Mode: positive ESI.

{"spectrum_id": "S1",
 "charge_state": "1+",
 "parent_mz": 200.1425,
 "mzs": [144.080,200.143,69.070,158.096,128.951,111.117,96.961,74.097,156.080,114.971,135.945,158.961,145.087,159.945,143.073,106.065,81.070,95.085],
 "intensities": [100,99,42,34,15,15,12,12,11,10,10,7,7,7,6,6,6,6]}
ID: The ion is C14H18N+. Eluted at 475 s.
Structure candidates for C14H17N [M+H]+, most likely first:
- 5-(2,6,6-trimethylcyclohexen-1-yl)pent-4-en-2-ynenitrile, CC1=C(C=CC#CC#N)C(C)(C)CCC1 (9%)
- 7'-methylspiro[cyclohexane-1,3'-indole], Cc1cccc2c1N=CC21CCCCC1 (3%)
- something else (88%)
Peak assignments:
- 69.070 C5H9+
- 74.097 C4H12N+
- 81.070 C6H9+
- 95.085 C7H11+
- 106.065 C7H8N+
- 111.117 C8H15+
- 144.080 C10H10N+
- 156.080 C11H10N+
- 158.096 C11H12N+
- 200.143 C14H18N+ (precursor)

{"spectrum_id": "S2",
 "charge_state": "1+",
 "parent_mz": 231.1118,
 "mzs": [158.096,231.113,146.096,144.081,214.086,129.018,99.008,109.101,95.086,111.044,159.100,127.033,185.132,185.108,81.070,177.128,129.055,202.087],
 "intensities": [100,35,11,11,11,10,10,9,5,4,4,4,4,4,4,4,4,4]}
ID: Likely formula C13H14N2O2 ([M+H]+, ion C13H15N2O2+). Eluted at 476 s.
Structure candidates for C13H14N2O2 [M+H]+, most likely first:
- Tetrahydroharman-3-carboxylic acid, CC1NC(C(=O)O)Cc2c1[nH]c1ccccc21 (37%)
- something else (63%)
Peak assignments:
- 95.086 C7H11+
- 111.044 C6H7O2+
- 144.081 C10H10N+
- 146.096 C10H12N+
- 158.096 C11H12N+
- 185.108 C12H13N2+
- 214.086 C13H12NO2+
- 231.113 C13H15N2O2+ (precursor)

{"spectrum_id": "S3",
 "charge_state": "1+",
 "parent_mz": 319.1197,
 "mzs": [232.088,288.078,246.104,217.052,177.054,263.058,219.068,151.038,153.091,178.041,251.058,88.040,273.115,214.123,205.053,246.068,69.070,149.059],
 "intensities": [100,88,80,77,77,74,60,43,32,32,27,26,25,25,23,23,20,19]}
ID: Likely formula C17H19ClN2O2 ([M+H]+, ion C17H20ClN2O2+). Eluted at 477 s.
Peak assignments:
- 69.070 C5H9+
- 88.040 C3H6NO2+
- 149.059 C9H9O2+
- 153.091 C9H13O2+
- 178.041 C10H9ClN+
- 205.053 C11H10ClN2+
- 214.123 C14H16NO+
- 217.052 C12H10ClN2+
- 219.068 C12H12ClN2+
- 232.088 C14H15ClN+
- 246.068 C14H13ClNO+
- 246.104 C15H17ClN+
- 251.058 C12H12ClN2O2+
- 263.058 C13H12ClN2O2+
- 273.115 C16H18ClN2+
- 288.078 C16H15ClNO2+

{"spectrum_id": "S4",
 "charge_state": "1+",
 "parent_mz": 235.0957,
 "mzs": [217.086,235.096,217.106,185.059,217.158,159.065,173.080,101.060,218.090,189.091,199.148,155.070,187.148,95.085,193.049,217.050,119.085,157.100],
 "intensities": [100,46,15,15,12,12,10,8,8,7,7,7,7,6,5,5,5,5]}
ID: Likely formula C13H14O4 ([M+H]+, ion C13H15O4+). Eluted at 479 s.
Peak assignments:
- 95.085 C7H11+
- 101.060 C5H9O2+
- 119.085 C9H11+
- 155.070 C8H11O3+
- 157.100 C12H13+
- 159.065 C7H11O4+
- 185.059 C12H9O2+
- 189.091 C12H13O2+
- 193.049 C10H9O4+
- 217.086 C13H13O3+
- 235.096 C13H15O4+ (precursor)

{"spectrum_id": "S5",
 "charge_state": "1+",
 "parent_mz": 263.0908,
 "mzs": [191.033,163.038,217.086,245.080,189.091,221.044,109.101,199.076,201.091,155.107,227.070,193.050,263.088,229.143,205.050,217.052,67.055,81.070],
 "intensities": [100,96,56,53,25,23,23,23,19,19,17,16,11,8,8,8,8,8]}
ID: Level 3: related to the [M+H-H2O]+ ion of 3-(2,4-dihydroxypentyl)-8-hydroxy-6-methoxyisochromen-1-one, COc1cc(O)c2c(=O)oc(CC(O)CC(C)O)cc2c1, with -CH2 (-14.0157 Da). Ion formula C14H15O5+. The scaffold is a hypothesis. Eluted at 480 s.
Peak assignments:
- 67.055 C5H7+
- 163.038 C9H7O3+
- 189.091 C12H13O2+
- 191.033 C10H7O4+
- 193.050 C10H9O4+
- 199.076 C13H11O2+
- 201.091 C13H13O2+
- 205.050 C11H9O4+
- 217.086 C13H13O3+
- 221.044 C11H9O5+
- 227.070 C14H11O3+
- 245.080 C14H13O4+
- 263.088 C14H15O5+ (precursor)

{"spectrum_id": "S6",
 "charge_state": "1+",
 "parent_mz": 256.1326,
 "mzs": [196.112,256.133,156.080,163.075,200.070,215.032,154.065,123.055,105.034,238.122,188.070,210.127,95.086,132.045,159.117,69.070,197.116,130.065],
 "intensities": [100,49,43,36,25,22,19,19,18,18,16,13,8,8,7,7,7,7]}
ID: The ion is C16H18NO2+. Eluted at 480 s.
Peak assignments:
- 69.070 C5H9+
- 95.086 C7H11+
- 105.034 C7H5O+
- 130.065 C9H8N+
- 132.045 C8H6NO+
- 154.065 C11H8N+
- 156.080 C11H10N+
- 159.117 C12H15+
- 163.075 C10H11O2+
- 188.070 C11H10NO2+
- 196.112 C14H14N+
- 200.070 C12H10NO2+
- 210.127 C15H16N+
- 238.122 C16H16NO+
- 256.133 C16H18NO2+ (precursor)

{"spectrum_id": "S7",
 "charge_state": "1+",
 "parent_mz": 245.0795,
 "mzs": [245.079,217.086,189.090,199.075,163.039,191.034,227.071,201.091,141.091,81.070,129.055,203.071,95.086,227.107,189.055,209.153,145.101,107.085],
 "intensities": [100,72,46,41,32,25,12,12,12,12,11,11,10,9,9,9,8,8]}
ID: The ion is C14H13O4+. Eluted at 481 s.
Peak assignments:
- 81.070 C6H9+
- 129.055 C6H9O3+
- 145.101 C11H13+
- 163.039 C9H7O3+
- 189.055 C11H9O3+
- 189.090 C12H13O2+
- 191.034 C10H7O4+
- 199.075 C13H11O2+
- 201.091 C13H13O2+
- 203.071 C12H11O3+
- 217.086 C13H13O3+
- 227.071 C14H11O3+
- 245.079 C14H13O4+ (precursor)

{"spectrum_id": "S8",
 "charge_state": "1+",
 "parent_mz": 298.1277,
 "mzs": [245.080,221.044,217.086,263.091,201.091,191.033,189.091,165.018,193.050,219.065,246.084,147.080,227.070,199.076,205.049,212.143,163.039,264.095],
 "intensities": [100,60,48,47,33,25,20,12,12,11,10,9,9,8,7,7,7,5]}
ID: Likely formula C14H16O6 ([M+NH4]+, ion C14H20NO6+). Class: Isocoumarins and derivatives. Eluted at 481 s.
Structure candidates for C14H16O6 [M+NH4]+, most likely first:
- CC(O)CC(O)Cc1cc2cc(O)cc(O)c2c(=O)o1 (49%)
- something else (51%)
Peak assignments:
- 147.080 C10H11O+
- 163.039 C9H7O3+
- 165.018 C8H5O4+
- 189.091 C12H13O2+
- 193.050 C10H9O4+
- 199.076 C13H11O2+
- 201.091 C13H13O2+
- 205.049 C11H9O4+
- 217.086 C13H13O3+
- 219.065 C12H11O4+
- 221.044 C11H9O5+
- 227.070 C14H11O3+
- 245.080 C14H13O4+
- 263.091 C14H15O5+

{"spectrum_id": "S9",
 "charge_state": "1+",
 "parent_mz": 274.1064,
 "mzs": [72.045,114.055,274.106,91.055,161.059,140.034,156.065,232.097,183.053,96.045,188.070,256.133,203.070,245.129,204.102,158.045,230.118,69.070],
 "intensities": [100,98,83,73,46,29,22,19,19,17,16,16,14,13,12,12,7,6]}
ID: The ion is C15H16NO4+. Eluted at 482 s.
Peak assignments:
- 69.070 C5H9+
- 72.045 C3H6NO+
- 91.055 C7H7+
- 96.045 C5H6NO+
- 114.055 C5H8NO2+
- 140.034 C6H6NO3+
- 156.065 C7H10NO3+
- 158.045 C6H8NO4+
- 161.059 C10H9O2+
- 188.070 C11H10NO2+
- 203.070 C12H11O3+
- 204.102 C12H14NO2+
- 230.118 C14H16NO2+
- 232.097 C13H14NO3+
- 274.106 C15H16NO4+ (precursor)

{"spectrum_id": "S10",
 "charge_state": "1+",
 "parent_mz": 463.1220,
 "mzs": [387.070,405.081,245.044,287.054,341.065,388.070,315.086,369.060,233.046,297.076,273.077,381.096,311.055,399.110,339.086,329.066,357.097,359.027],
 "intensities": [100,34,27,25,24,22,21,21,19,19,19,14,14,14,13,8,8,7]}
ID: The ion is C22H23O11+. Eluted at 483 s.
Peak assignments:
- 245.044 C13H9O5+
- 273.077 C15H13O5+
- 287.054 C15H11O6+
- 297.076 C17H13O5+
- 311.055 C17H11O6+
- 315.086 C17H15O6+
- 329.066 C17H13O7+
- 339.086 C19H15O6+
- 341.065 C18H13O7+
- 357.097 C19H17O7+
- 369.060 C19H13O8+
- 381.096 C21H17O7+
- 387.070 C19H15O9+
- 405.081 C19H17O10+

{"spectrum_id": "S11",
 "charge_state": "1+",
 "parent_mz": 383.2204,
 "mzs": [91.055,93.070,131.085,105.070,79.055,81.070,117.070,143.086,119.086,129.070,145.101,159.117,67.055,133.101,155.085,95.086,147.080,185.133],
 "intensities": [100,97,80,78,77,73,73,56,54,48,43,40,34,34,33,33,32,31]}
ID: The ion is C24H31O4+. Eluted at 483 s.
Peak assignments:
- 67.055 C5H7+
- 79.055 C6H7+
- 81.070 C6H9+
- 91.055 C7H7+
- 93.070 C7H9+
- 95.086 C7H11+
- 105.070 C8H9+
- 117.070 C9H9+
- 119.086 C9H11+
- 129.070 C10H9+
- 131.085 C10H11+
- 133.101 C10H13+
- 143.086 C11H11+
- 145.101 C11H13+
- 147.080 C10H11O+
- 155.085 C12H11+
- 159.117 C12H15+
- 185.133 C14H17+

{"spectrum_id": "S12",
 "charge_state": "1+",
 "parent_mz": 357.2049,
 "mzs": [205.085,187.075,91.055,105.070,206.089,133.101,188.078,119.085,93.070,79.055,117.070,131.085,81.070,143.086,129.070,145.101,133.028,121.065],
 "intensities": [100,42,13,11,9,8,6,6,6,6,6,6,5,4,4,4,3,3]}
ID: The ion is C22H29O4+. Eluted at 484 s.
Peak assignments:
- 79.055 C6H7+
- 81.070 C6H9+
- 91.055 C7H7+
- 93.070 C7H9+
- 105.070 C8H9+
- 117.070 C9H9+
- 119.085 C9H11+
- 131.085 C10H11+
- 133.101 C10H13+
- 187.075 C12H11O2+
- 205.085 C12H13O3+

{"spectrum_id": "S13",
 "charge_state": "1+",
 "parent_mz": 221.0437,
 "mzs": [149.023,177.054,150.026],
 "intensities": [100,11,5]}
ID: The ion is C11H9O5+. Eluted at 485 s.
Peak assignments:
- 149.023 C8H5O3+
- 177.054 C10H9O3+

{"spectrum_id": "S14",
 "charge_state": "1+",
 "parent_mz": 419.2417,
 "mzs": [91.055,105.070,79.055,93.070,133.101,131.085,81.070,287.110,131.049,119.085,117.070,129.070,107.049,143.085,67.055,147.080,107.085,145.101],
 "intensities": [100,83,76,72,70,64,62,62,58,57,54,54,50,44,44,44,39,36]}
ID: The ion is C24H35O6+. Eluted at 486 s.
Peak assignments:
- 67.055 C5H7+
- 79.055 C6H7+
- 81.070 C6H9+
- 91.055 C7H7+
- 93.070 C7H9+
- 105.070 C8H9+
- 107.049 C7H7O+
- 107.085 C8H11+
- 117.070 C9H9+
- 119.085 C9H11+
- 129.070 C10H9+
- 131.049 C9H7O+
- 131.085 C10H11+
- 133.101 C10H13+
- 143.085 C11H11+
- 145.101 C11H13+
- 147.080 C10H11O+

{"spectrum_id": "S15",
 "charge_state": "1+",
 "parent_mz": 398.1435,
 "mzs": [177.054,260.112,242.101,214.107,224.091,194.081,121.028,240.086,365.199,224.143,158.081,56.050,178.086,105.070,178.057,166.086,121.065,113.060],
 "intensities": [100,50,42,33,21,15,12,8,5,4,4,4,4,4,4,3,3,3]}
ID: Likely formula C18H23NO9 ([M+H]+, ion C18H24NO9+). Class: Carboxylic acids and derivatives. Eluted at 487 s.
Peak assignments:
- 56.050 C3H6N+
- 121.028 C7H5O2+
- 158.081 C7H12NO3+
- 177.054 C10H9O3+
- 178.086 C10H12NO2+
- 194.081 C10H12NO3+
- 214.107 C10H16NO4+
- 224.091 C11H14NO4+
- 224.143 C16H18N+
- 240.086 C11H14NO5+
- 242.101 C11H16NO5+
- 260.112 C11H18NO6+

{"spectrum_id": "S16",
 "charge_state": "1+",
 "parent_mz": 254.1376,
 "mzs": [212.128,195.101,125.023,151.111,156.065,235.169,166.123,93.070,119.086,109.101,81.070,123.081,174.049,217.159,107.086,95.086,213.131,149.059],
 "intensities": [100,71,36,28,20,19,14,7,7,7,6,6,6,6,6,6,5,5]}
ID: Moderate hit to N-[1-(4-methoxy-6-oxopyran-2-yl)-2-methylbutyl]acetamide, CCC(C)C(NC(C)=O)c1cc(OC)cc(=O)o1; C13H19NO4 as [M+H]+. The formula is firmer than the structure. Belongs to Organoheterocyclic compounds > Pyrans. Eluted at 487 s.
Peak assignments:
- 123.081 C8H11O+
- 125.023 C6H5O3+
- 151.111 C10H15O+
- 156.065 C7H10NO3+
- 166.123 C10H16NO+
- 195.101 C11H15O3+
- 212.128 C11H18NO3+

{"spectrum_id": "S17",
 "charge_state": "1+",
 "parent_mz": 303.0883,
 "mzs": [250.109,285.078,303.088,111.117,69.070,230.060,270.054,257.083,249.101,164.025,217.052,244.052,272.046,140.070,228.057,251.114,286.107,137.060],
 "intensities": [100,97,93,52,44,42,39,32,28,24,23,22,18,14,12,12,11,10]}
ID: Likely formula C16H15ClN2O2 ([M+H]+, ion C16H16ClN2O2+). Eluted at 488 s.
Structure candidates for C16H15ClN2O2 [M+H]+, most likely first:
- 8-Chlororugulovasine A, CNC1Cc2c[nH]c3c(Cl)ccc(c23)C12C=C(C)C(=O)O2 (49%)
- something else (51%)
Peak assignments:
- 69.070 C5H9+
- 137.060 C8H9O2+
- 140.070 C7H10NO2+
- 164.025 C9H7ClN+
- 217.052 C12H10ClN2+
- 228.057 C14H11ClN+
- 230.060 C13H11ClN2+•
- 244.052 C14H11ClNO+
- 249.101 C16H13N2O+
- 250.109 C16H14N2O+•
- 257.083 C15H14ClN2+
- 270.054 C15H11ClN2O+•
- 272.046 C15H11ClNO2+
- 285.078 C16H14ClN2O+
- 303.088 C16H16ClN2O2+ (precursor)

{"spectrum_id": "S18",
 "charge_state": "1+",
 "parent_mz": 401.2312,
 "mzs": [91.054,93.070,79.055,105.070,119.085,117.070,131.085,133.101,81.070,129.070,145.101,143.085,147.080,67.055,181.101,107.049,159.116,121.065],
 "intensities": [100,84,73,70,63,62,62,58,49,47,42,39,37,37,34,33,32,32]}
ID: Likely formula C24H32O5 ([M+H]+, ion C24H33O5+). Eluted at 489 s.
Peak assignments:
- 67.055 C5H7+
- 79.055 C6H7+
- 81.070 C6H9+
- 91.054 C7H7+
- 93.070 C7H9+
- 105.070 C8H9+
- 107.049 C7H7O+
- 117.070 C9H9+
- 119.085 C9H11+
- 121.065 C8H9O+
- 129.070 C10H9+
- 131.085 C10H11+
- 133.101 C10H13+
- 143.085 C11H11+
- 145.101 C11H13+
- 147.080 C10H11O+
- 159.116 C12H15+
- 181.101 C14H13+

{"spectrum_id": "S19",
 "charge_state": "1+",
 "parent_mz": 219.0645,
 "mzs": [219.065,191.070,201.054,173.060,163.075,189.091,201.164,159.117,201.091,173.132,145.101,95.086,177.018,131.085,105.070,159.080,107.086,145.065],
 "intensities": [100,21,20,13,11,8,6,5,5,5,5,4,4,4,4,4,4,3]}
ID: Likely formula C12H10O4 ([M+H]+, ion C12H11O4+). Eluted at 489 s.
Structure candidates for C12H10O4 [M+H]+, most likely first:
- Orthosporinin, CC=Cc1cc2cc(O)cc(O)c2c(=O)o1 (21%)
- something else (79%)
Peak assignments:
- 105.070 C8H9+
- 131.085 C10H11+
- 145.065 C10H9O+
- 163.075 C10H11O2+
- 173.060 C11H9O2+
- 177.018 C9H5O4+
- 191.070 C11H11O3+
- 201.054 C12H9O3+
- 219.065 C12H11O4+ (precursor)

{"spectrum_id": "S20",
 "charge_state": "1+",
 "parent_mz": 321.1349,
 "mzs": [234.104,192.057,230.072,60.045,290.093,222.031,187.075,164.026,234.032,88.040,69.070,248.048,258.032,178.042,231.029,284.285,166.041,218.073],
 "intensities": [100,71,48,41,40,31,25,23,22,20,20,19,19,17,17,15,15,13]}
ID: Likely formula C17H21ClN2O2 ([M+H]+, ion C17H22ClN2O2+). Eluted at 494 s.
Peak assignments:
- 60.045 C2H6NO+
- 69.070 C5H9+
- 88.040 C3H6NO2+
- 164.026 C9H7ClN+
- 166.041 C9H9ClN+
- 178.042 C10H9ClN+
- 187.075 C12H11O2+
- 192.057 C11H11ClN+
- 218.073 C13H13ClN+
- 222.031 C11H9ClNO2+
- 230.072 C14H13ClN+
- 234.032 C12H9ClNO2+
- 234.104 C14H17ClN+
- 248.048 C13H11ClNO2+
- 290.093 C16H17ClNO2+

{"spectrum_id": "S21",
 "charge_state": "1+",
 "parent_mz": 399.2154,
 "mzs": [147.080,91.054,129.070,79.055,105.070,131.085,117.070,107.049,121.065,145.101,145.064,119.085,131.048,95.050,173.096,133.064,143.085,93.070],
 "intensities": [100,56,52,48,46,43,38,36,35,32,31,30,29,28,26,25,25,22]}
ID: The ion is C24H31O5+. Eluted at 496 s.
Peak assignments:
- 79.055 C6H7+
- 91.054 C7H7+
- 93.070 C7H9+
- 95.050 C6H7O+
- 105.070 C8H9+
- 107.049 C7H7O+
- 117.070 C9H9+
- 119.085 C9H11+
- 121.065 C8H9O+
- 129.070 C10H9+
- 131.048 C9H7O+
- 131.085 C10H11+
- 133.064 C9H9O+
- 143.085 C11H11+
- 145.064 C10H9O+
- 145.101 C11H13+
- 147.080 C10H11O+
- 173.096 C12H13O+

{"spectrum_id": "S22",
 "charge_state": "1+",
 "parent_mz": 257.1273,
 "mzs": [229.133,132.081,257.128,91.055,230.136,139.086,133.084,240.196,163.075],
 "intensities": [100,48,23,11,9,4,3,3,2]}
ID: The ion is C15H17N2O2+. Eluted at 497 s.
Peak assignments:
- 91.055 C7H7+
- 132.081 C9H10N+
- 229.133 C14H17N2O+
- 257.128 C15H17N2O2+ (precursor)

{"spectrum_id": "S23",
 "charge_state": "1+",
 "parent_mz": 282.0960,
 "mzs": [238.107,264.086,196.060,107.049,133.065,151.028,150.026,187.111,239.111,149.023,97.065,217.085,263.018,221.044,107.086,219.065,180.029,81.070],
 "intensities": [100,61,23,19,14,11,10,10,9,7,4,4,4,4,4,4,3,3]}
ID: Likely formula C13H15NO6 ([M+H]+, ion C13H16NO6+). Eluted at 498 s.
Peak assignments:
- 97.065 C6H9O+
- 107.049 C7H7O+
- 133.065 C9H9O+
- 149.023 C8H5O3+
- 196.060 C9H10NO4+
- 238.107 C12H16NO4+
- 264.086 C13H14NO5+

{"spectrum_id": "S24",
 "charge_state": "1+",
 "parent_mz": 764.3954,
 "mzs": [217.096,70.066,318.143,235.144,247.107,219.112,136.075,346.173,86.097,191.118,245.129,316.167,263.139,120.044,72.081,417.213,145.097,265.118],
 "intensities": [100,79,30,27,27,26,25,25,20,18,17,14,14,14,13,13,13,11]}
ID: [M+H]+ of C39H53N7O9; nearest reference CCC(C)C1NC(=O)C2CCCN2C(=O)C(C(C)C)NC(=O)c2ccccc2NC(=O)C(Cc2ccc(O)cc2)NC(=O)C(C)NC(=O)C(C(C)O)NC1=O, or a close isomer. Eluted at 500 s.
Peak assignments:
- 70.066 C4H8N+
- 72.081 C4H10N+
- 86.097 C5H12N+
- 136.075 C8H10NO+
- 191.118 C11H15N2O+
- 217.096 C12H13N2O2+
- 219.112 C12H15N2O2+
- 235.144 C13H19N2O2+
- 245.129 C14H17N2O2+
- 247.107 C13H15N2O3+
- 263.139 C14H19N2O3+
- 265.118 C13H17N2O4+
- 346.173 C13H24N5O6+

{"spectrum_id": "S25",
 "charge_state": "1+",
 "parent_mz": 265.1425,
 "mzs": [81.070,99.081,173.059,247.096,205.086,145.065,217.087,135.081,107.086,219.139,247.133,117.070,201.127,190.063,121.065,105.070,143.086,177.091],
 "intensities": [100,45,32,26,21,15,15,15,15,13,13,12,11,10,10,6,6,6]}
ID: The ion is C15H21O4+. Eluted at 501 s.
Peak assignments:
- 81.070 C6H9+
- 99.081 C6H11O+
- 105.070 C8H9+
- 107.086 C8H11+
- 117.070 C9H9+
- 121.065 C8H9O+
- 135.081 C9H11O+
- 143.086 C11H11+
- 145.065 C10H9O+
- 177.091 C11H13O2+
- 190.063 C11H10O3+•
- 201.127 C14H17O+
- 205.086 C12H13O3+
- 217.087 C13H13O3+
- 219.139 C14H19O2+
- 247.133 C15H19O3+

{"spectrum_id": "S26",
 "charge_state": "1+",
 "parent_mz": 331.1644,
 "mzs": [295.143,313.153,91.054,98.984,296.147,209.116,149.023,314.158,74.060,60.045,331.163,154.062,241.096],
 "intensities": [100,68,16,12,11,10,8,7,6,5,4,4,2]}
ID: Likely formula C18H22N2O4 ([M+H]+, ion C18H23N2O4+). Eluted at 501 s.
Structure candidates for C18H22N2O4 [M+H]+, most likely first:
- Terreusinone, CC(C)C(O)c1cc2c([nH]1)C(=O)c1cc(C(O)C(C)C)[nH]c1C2=O (30%)
- C=CC1C2=C(C(=O)NCC2)C2OC(O)C3=C(CCNC3=O)C2C1C (22%)
- Byssochlamic acid bisdiimide, CCCC1CC2=C(CC(CC)CC3=C1C(=O)NC3=O)C(=O)NC2=O (5%)
- something else (43%)
Peak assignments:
- 60.045 C2H6NO+
- 74.060 C3H8NO+
- 91.054 C7H7+
- 149.023 C8H5O3+
- 209.116 C12H17O3+
- 295.143 C18H19N2O2+
- 313.153 C18H21N2O3+
- 331.163 C18H23N2O4+ (precursor)

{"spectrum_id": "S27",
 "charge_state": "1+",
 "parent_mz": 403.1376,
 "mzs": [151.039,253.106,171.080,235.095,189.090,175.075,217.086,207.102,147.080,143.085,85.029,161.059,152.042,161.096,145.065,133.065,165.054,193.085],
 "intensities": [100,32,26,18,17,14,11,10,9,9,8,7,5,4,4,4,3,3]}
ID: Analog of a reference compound (CC=CC1=CC2=CC(=O)C(C)(O)C(OC(=O)c3c(C)cc(O)cc3O)C2CO1); mass difference +15.9949, +O. So [M+H]+ of C21H22O8. Treat the relationship as a lead only. Eluted at 502 s.
Peak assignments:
- 133.065 C9H9O+
- 143.085 C11H11+
- 145.065 C10H9O+
- 147.080 C10H11O+
- 151.039 C8H7O3+
- 161.059 C10H9O2+
- 161.096 C11H13O+
- 165.054 C9H9O3+
- 171.080 C12H11O+
- 175.075 C11H11O2+
- 193.085 C11H13O3+
- 207.102 C12H15O3+
- 217.086 C13H13O3+
- 235.095 C13H15O4+
- 253.106 C13H17O5+

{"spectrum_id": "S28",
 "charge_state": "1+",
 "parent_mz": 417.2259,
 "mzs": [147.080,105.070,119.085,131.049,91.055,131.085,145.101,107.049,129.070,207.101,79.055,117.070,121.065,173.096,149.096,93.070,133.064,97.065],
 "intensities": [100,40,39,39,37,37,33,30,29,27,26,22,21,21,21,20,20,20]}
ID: Likely formula C24H32O6 ([M+H]+, ion C24H33O6+). Eluted at 503 s.
Peak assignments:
- 79.055 C6H7+
- 91.055 C7H7+
- 93.070 C7H9+
- 97.065 C6H9O+
- 105.070 C8H9+
- 107.049 C7H7O+
- 117.070 C9H9+
- 119.085 C9H11+
- 121.065 C8H9O+
- 129.070 C10H9+
- 131.049 C9H7O+
- 131.085 C10H11+
- 133.064 C9H9O+
- 145.101 C11H13+
- 147.080 C10H11O+
- 149.096 C10H13O+
- 173.096 C12H13O+
- 207.101 C12H15O3+

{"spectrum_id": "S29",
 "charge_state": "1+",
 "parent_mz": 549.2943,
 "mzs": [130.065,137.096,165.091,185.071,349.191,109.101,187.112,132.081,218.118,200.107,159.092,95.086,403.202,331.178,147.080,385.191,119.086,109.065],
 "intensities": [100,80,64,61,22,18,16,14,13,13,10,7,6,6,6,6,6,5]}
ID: Likely formula C32H40N2O6 ([M+H]+, ion C32H41N2O6+). Eluted at 504 s.
Structure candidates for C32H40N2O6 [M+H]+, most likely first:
- cytoglobosin H, CC1=CC(C)CC=CC2C(O)C(C)(O)C(C)C3C(Cc4c[nH]c5ccccc45)NC(=O)C23C(=O)CCC(O)C1=O (12%)
- something else (88%)
Peak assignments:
- 95.086 C7H11+
- 109.065 C7H9O+
- 109.101 C8H13+
- 119.086 C9H11+
- 130.065 C9H8N+
- 132.081 C9H10N+
- 137.096 C9H13O+
- 147.080 C10H11O+
- 159.092 C10H11N2+
- 165.091 C10H13O2+
- 185.071 C11H9N2O+
- 187.112 C13H15O+
- 200.107 C13H14NO+
- 218.118 C13H16NO2+
- 349.191 C22H25N2O2+
- 385.191 C25H25N2O2+
- 403.202 C25H27N2O3+

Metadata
Listed for the study as a whole: Bacteria, Fungi
Instrument: Q Exactive Plus
Run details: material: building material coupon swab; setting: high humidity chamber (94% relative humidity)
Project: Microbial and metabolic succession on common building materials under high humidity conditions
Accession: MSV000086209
